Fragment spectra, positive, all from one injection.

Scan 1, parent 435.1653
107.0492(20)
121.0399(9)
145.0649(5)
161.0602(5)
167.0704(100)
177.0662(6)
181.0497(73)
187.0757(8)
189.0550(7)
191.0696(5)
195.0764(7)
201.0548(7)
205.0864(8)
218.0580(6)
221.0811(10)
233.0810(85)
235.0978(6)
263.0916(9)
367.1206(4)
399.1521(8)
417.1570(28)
Peaks explained: 263.0916 C14H15O5+, 233.0810 C13H13O4+, 221.0811 C12H13O4+, 181.0497 C9H9O4+, 167.0704 C9H11O3+, 107.0492 C7H7O+. C22H27O9+; most likely C22H26O9 as [M+H]+. No structure assigned. RT 163 s.
Chance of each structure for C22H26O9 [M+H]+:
  Ciwujiatone, COc1cc(C(=O)C2COC(c3cc(OC)c(O)c(OC)c3)C2CO)cc(OC)c1O, p=0.45
  COc1cc(C2OCC3C2COC3(O)c2cc(OC)c(O)c(OC)c2)cc(OC)c1O (in silico), p=0.03
  none of these, p=0.52

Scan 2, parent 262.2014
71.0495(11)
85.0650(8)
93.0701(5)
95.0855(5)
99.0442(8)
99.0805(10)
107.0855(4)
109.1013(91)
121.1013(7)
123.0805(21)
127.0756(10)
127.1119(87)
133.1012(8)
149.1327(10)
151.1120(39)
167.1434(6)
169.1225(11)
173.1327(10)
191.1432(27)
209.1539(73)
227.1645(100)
Fragment formulas: 227.1645 C13H23O3+, 209.1539 C13H21O2+, 191.1432 C13H19O+, 151.1120 C10H15O+, 127.1119 C8H15O+, 109.1013 C8H13+. C13H28NO4+; most likely C13H24O4 as [M+NH4]+. No structure assigned. RT 164 s.
Chance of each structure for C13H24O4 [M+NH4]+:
  CC(=O)CCC(O)C1(C)CCC(C(C)(C)O)O1, p=0.11
  none of these, p=0.89

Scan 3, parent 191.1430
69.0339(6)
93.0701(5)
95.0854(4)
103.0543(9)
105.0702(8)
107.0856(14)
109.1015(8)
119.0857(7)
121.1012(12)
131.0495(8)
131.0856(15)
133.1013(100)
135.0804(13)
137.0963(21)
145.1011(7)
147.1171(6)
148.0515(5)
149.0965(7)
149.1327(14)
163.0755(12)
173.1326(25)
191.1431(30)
Main product ions: 173.1326 C13H17+, 137.0963 C9H13O+, 133.1013 C10H13+, 131.0856 C10H11+. Ion formula C13H19O+; adduct and structure open. RT 164 s.

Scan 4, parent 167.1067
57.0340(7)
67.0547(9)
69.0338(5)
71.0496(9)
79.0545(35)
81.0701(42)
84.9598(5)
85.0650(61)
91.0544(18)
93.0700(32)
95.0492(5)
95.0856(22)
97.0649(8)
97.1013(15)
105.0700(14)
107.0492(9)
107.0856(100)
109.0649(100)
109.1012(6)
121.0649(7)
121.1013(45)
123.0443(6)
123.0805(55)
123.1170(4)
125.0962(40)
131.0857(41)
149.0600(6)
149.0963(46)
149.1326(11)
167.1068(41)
Assigned ions: 123.0805 C8H11O+, 109.0649 C7H9O+, 107.0856 C8H11+, 85.0650 C5H9O+. Ion formula C10H15O2+; adduct and structure open. RT 165 s.

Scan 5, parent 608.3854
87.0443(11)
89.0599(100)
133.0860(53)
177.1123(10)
Assigned ions: 133.0860 C6H13O3+, 89.0599 C4H9O2+, 87.0443 C4H7O2+. [M+NH4]+ of C26H54O14. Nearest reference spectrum HO-PEG13-OH, OCCOCCOCCOCCOCCOCCOCCOCCOCCOCCOCCOCCOCCO; the fit is partial, so an isomer is as likely. RT 165 s.

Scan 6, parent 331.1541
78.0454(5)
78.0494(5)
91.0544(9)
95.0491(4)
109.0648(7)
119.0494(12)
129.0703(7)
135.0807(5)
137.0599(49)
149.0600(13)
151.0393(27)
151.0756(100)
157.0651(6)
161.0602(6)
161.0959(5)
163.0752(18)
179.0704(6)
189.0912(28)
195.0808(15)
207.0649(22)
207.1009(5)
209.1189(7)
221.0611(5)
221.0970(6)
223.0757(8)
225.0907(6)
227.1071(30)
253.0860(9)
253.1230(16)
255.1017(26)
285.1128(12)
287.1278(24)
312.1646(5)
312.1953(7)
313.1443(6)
Peaks explained: 227.1071 C15H15O2+, 151.0756 C9H11O2+, 137.0599 C8H9O2+. Ion formula C19H23O5+; adduct and structure open. RT 165 s.

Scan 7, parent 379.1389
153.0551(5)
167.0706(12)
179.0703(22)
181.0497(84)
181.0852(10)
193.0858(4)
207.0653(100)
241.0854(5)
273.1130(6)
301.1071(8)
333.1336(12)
Peaks explained: 207.0653 C11H11O4+, 181.0497 C9H9O4+. C19H23O8+; most likely C19H22O8 as [M+H]+. No structure assigned. RT 166 s.
Chance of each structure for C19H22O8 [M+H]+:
  COc1cc(C(=O)C(CO)c2cc(OC)c(O)c(OC)c2)cc(OC)c1O, p=0.19
  COc1cc(C(=O)C(CO)Oc2c(OC)cccc2OC)cc(OC)c1O, p=0.07
  none of these, p=0.74

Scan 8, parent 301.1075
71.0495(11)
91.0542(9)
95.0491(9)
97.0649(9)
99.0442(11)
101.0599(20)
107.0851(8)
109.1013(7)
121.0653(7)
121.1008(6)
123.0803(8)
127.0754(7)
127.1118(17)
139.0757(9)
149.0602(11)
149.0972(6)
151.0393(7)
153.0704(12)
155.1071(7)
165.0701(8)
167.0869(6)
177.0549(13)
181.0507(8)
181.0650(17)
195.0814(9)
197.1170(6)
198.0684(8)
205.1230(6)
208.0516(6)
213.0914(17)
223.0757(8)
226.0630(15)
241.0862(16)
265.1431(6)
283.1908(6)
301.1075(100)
Fragments: 241.0862 C15H13O3+, 213.0914 C14H13O2+, 181.0650 C13H9O+, 101.0599 C5H9O2+. Ion formula C17H17O5+; adduct and structure open. RT 169 s.

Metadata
Species: Homo sapiens
MS platform: Q Exactive
Material: skin swab
Title: Pharm vs Control Skin study
